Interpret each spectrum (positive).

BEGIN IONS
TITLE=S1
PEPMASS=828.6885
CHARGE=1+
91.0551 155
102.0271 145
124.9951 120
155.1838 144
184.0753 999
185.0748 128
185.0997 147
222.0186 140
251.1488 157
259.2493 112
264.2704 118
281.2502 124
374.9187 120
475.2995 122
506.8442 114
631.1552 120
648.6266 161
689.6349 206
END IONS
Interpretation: [M+H]+ of PC O-40:2, C48H94NO7P (rule-based lipid annotation). Only the total of carbons and double bonds is known. RT 8.3 min.
Peak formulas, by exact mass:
648.6266 C42H82NO3+
264.2704 C18H34N+
184.0753 C12H10NO+
91.0551 C7H7+

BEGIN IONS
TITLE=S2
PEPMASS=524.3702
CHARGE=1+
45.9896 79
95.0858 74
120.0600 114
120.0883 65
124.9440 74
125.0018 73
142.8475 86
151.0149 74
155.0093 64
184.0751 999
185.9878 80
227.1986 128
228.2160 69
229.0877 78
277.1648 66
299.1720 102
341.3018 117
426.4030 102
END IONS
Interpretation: The ion is C26H55NO7P+. Class: Glycerophospholipids. RT 7.3 min.
Peak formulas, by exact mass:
184.0751 C12H10NO+
155.0093 C3H8O5P+
151.0149 C4H8O4P+
95.0858 C7H11+

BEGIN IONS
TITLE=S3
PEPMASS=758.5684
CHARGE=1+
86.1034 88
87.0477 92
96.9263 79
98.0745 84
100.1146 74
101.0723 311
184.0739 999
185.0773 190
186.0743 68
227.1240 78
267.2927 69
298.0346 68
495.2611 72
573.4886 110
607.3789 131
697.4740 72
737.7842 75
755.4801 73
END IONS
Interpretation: Lipid: PC 34:2 (C42H80NO8P, [M+H]+). RT 13.1 min.
Peak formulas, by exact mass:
573.4886 C37H65O4+
184.0739 C5H15NO4P+

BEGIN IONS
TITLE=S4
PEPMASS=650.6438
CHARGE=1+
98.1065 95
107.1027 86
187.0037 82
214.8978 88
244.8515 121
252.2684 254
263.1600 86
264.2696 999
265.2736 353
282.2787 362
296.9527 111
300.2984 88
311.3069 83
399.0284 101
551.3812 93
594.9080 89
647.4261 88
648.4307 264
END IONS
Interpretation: Head-group and chain ions give ceramide: Cer 18:1;O2/24:0, C42H83NO3, [M+H]+. RT 12.8 min.
Peak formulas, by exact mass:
282.2787 C18H36NO+
264.2696 C18H34N+
252.2684 C17H34N+

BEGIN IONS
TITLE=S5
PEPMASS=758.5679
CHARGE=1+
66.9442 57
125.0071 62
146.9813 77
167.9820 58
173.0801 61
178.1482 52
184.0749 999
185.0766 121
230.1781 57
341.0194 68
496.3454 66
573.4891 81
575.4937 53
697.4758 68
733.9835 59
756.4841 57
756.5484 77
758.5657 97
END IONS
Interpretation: Lipid PC 34:2 (C42H80NO8P, [M+H]+); chains and positions are not fixed. RT 11.8 min.
Peak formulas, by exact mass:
758.5657 C42H81NO8P+ (precursor)
573.4891 C37H65O4+
173.0801 C8H13O4+

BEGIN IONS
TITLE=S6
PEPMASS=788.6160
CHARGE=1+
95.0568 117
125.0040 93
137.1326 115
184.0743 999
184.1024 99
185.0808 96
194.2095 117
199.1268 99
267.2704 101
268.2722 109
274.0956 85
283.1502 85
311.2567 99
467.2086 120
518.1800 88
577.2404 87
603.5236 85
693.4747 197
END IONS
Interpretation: PC 36:1, C44H86NO8P, [M+H]+; phosphatidylcholine by its class-specific fragments. RT 7.1 min.
Peak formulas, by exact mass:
311.2567 C19H35O3+
283.1502 C22H19+
267.2704 C18H35O+
185.0808 C9H13O4+
137.1326 C10H17+

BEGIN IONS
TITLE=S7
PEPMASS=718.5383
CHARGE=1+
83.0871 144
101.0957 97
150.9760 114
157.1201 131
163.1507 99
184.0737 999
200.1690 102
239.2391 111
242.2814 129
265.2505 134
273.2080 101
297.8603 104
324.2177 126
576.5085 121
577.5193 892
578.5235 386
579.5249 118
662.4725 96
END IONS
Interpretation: The ion is C39H77NO8P+. Class: Glycerophospholipids. RT 10.4 min.
Peak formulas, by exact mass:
662.4725 C35H69NO8P+ (loss of C4H8)
577.5193 C37H69O4+
576.5085 C33H71NO4P+
324.2177 C18H30NO4+
273.2080 C15H29O4+
265.2505 C18H33O+
184.0737 C5H15NO4P+
101.0957 C6H13O+

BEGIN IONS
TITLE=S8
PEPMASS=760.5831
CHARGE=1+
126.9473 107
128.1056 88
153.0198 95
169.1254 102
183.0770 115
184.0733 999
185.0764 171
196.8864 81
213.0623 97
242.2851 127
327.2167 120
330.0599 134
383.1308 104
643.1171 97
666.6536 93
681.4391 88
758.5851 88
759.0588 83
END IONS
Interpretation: phosphatidylcholine; PC 34:1; C42H82NO8P; [M+H]+. RT 6.3 min.
Peak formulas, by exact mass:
327.2167 C18H31O5+
242.2851 C16H36N+
184.0733 C5H15NO4P+
183.0770 C6H16O4P+

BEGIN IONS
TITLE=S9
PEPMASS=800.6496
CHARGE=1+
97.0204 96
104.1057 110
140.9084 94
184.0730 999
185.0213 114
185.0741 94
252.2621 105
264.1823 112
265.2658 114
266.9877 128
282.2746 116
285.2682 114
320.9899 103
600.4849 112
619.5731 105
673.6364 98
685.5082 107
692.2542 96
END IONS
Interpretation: ether phosphatidylcholine; PC O-38:2; C46H90NO7P; [M+H]+. RT 8.6 min.
Peak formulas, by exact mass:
185.0213 C4H10O6P+
184.0730 C5H15NO4P+
104.1057 C5H14NO+

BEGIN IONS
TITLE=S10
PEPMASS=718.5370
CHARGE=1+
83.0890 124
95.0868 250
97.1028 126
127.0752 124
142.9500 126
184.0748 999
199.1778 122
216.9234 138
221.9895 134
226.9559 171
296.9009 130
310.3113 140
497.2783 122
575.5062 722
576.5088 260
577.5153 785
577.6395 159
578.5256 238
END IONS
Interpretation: The ion is C39H77NO8P+. Class: Glycerophospholipids. RT 13.2 min.
Peak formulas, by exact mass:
578.5256 C33H73NO4P+
577.5153 C37H69O4+
575.5062 C37H67O4+
310.3113 C20H40NO+
127.0752 C7H11O2+
95.0868 C7H11+

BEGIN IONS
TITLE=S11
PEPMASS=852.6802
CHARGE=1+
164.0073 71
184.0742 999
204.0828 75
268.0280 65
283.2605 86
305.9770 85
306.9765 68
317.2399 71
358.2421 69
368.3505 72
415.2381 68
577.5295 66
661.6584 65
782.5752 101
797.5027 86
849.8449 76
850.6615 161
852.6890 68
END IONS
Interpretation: ether phosphatidylcholine; PC O-42:4; C50H94NO7P; [M+H]+. RT 9.5 min.
Peak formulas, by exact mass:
852.6890 C50H95NO7P+ (precursor)
577.5295 C34H74O4P+
415.2381 C25H36O3P+
368.3505 C23H46NO2+

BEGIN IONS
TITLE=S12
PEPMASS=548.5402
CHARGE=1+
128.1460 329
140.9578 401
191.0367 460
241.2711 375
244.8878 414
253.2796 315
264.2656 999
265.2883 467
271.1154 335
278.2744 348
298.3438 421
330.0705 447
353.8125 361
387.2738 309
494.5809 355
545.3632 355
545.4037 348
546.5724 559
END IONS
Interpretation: Head-group and chain ions give ceramide: Cer 18:1;O2/18:0, C36H71NO3, [M+H-H2O]+. RT 11.1 min.
Peak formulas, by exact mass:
265.2883 C19H37+

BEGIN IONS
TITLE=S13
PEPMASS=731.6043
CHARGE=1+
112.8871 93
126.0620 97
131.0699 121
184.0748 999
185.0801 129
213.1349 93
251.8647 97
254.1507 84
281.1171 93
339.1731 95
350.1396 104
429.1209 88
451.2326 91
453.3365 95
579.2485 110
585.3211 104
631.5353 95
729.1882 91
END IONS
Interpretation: [M+H]+ of SM 36:1;O2, C41H83N2O6P (rule-based lipid annotation). RT 7.1 min.
Peak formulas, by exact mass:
453.3365 C23H50O6P+
254.1507 C10H25NO4P+
213.1349 C7H22N2O3P+
131.0699 C6H11O3+

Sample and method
Species named by the depositors: Homo sapiens
Instrument: maXis
Study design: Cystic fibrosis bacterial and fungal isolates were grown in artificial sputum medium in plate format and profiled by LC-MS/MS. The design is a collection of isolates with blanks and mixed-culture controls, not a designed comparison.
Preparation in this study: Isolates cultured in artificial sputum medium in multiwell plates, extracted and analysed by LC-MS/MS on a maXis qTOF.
Material: culture
Medium: artificial sputum medium
Data set: CF Strains ASM Media
